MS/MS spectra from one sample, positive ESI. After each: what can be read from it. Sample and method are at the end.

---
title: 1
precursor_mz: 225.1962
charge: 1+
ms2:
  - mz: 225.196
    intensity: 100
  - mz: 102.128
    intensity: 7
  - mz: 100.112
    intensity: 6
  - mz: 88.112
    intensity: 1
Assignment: C13H24N2O, seen as [M+H]+; assigned to Dicyclohexylurea, O=C(NC1CCCCC1)NC1CCCCC1. Elutes at 1079 s. Collision energy 21.
Peaks:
225.196: precursor
102.128: C6H16N+
100.112: C6H14N+ from *NC1CCCCC1
88.112: C5H14N+
Possible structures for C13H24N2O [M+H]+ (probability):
Dicyclohexylurea, O=C(NC1CCCCC1)NC1CCCCC1, p=0.92
other, p=0.08

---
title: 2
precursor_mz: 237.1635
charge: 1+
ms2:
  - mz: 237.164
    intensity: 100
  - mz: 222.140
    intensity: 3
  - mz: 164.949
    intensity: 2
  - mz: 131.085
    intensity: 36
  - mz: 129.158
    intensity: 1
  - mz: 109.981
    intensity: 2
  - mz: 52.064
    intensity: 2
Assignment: Composition C18H21+; not identified further. Elutes at 1074 s. Collision energy 21.
Peaks:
237.164: precursor
131.085: C10H11+

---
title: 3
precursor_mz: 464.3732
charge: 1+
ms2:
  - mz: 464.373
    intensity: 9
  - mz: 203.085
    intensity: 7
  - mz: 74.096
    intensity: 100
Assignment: Tentative composition C28H50NO4+. Elutes at 1076 s. Collision energy 21.
Peaks:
464.373: precursor
74.096: C4H12N+

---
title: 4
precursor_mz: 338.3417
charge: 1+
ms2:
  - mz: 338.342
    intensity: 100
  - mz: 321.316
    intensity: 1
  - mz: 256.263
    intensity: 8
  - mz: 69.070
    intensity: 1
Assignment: Composition C22H44NO+; not identified further. Elutes at 1085 s. Collision energy 21.
Peaks:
338.342: precursor
321.316: C22H41O+ loss of NH3
256.263: C16H34NO+ loss of C6H10
69.070: C5H9+
Possible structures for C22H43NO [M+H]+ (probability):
N-cyclohexylhexadecanamide, CCCCCCCCCCCCCCCC(=O)NC1CCCCC1, p=0.28
other, p=0.72

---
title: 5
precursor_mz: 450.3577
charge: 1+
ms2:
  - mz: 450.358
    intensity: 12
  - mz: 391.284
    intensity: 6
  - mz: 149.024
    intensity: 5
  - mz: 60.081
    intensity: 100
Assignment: Composition C27H48NO4+; not identified further. Elutes at 1081 s. Collision energy 21.
Peaks:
450.358: precursor
391.284: C24H39O4+ loss of C3H9N
149.024: C8H5O3+
60.081: C3H10N+

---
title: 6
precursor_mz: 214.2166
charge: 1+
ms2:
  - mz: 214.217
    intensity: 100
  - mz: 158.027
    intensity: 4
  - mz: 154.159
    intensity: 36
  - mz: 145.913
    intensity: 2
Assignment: Likely formula C13H27NO ([M+H]+, ion C13H28NO+). Elutes at 1082 s. Collision energy 21.
Peaks:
214.217: precursor
154.159: C10H20N+ loss of C3H8O

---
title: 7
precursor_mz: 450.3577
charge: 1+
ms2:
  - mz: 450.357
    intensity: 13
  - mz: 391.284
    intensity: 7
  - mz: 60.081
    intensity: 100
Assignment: Composition C27H48NO4+; not identified further. Elutes at 1072 s. Collision energy 21.
Peaks:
450.357: precursor
391.284: C24H39O4+ loss of C3H9N
60.081: C3H10N+

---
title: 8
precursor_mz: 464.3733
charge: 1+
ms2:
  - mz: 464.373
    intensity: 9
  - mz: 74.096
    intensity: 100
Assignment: Tentative composition C28H50NO4+. Elutes at 1085 s. Collision energy 21.
Peaks:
464.373: precursor
74.096: C4H12N+

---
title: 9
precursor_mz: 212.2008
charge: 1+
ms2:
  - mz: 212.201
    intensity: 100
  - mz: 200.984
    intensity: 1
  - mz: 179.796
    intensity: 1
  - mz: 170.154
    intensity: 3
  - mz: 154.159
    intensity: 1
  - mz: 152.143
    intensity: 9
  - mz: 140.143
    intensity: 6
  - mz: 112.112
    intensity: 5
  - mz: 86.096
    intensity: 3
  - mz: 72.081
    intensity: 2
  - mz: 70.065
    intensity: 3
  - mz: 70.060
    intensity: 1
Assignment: Composition C13H26NO+; not identified further. Elutes at 1082 s. Collision energy 21.
Peaks:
212.201: precursor
170.154: C10H20NO+ loss of C3H6
154.159: C10H20N+ loss of C3H6O
152.143: C10H18N+ loss of C3H8O
140.143: C9H18N+ loss of C4H8O
112.112: C7H14N+
86.096: C5H12N+
72.081: C4H10N+
70.065: C4H8N+

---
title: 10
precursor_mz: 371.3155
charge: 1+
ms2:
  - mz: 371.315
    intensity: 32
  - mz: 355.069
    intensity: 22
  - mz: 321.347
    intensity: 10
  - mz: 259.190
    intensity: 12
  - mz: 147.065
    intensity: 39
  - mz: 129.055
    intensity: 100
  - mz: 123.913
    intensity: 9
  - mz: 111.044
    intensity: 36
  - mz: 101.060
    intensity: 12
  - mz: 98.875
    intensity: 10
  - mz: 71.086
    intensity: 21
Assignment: Formula C22H42O4, ion [M+H]+. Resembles Di(2-ethylhexyl) adipate (CCCCC(CC)COC(=O)CCCCC(=O)OCC(CC)CCCC) but not peak for peak; possibly an isomer. Elutes at 1071 s. Collision energy 21.
Peaks:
371.315: precursor
259.190: C14H27O4+
147.065: C6H11O4+
129.055: C6H9O3+
111.044: C6H7O2+
101.060: C5H9O2+
71.086: C5H11+

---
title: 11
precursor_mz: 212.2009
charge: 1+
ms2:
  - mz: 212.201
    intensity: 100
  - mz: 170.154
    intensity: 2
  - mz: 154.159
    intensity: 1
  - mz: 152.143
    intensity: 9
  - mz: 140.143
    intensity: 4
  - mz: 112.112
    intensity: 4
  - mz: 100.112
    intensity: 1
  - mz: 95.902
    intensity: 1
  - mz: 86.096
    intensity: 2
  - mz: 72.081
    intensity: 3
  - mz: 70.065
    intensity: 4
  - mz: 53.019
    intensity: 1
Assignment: Composition C13H26NO+; not identified further. Elutes at 1073 s. Collision energy 21.
Peaks:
212.201: precursor
170.154: C10H20NO+ loss of C3H6
154.159: C10H20N+ loss of C3H6O
152.143: C10H18N+ loss of C3H8O
140.143: C9H18N+ loss of C4H8O
112.112: C7H14N+
100.112: C6H14N+
86.096: C5H12N+
72.081: C4H10N+
70.065: C4H8N+

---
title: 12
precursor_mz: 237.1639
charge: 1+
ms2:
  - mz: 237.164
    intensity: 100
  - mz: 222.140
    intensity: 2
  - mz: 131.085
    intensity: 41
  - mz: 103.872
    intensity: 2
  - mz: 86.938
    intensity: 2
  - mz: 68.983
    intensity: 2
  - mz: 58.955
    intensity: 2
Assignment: Composition C18H21+; not identified further. Elutes at 1083 s. Collision energy 21.
Peaks:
237.164: precursor
131.085: C10H11+

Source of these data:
Source: Homo sapiens; human cytomegalovirus
MS platform: Thermo Orbitrap Exploris 240
Preparation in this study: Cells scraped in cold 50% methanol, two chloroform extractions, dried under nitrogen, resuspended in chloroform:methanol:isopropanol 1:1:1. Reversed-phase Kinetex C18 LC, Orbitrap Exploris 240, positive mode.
Method: positive mode, reversed phase C18
Material: cultured primary fibroblast cells
Treatment: HCMV infection with vehicle (water)
Time: 72 hours post infection
Strain: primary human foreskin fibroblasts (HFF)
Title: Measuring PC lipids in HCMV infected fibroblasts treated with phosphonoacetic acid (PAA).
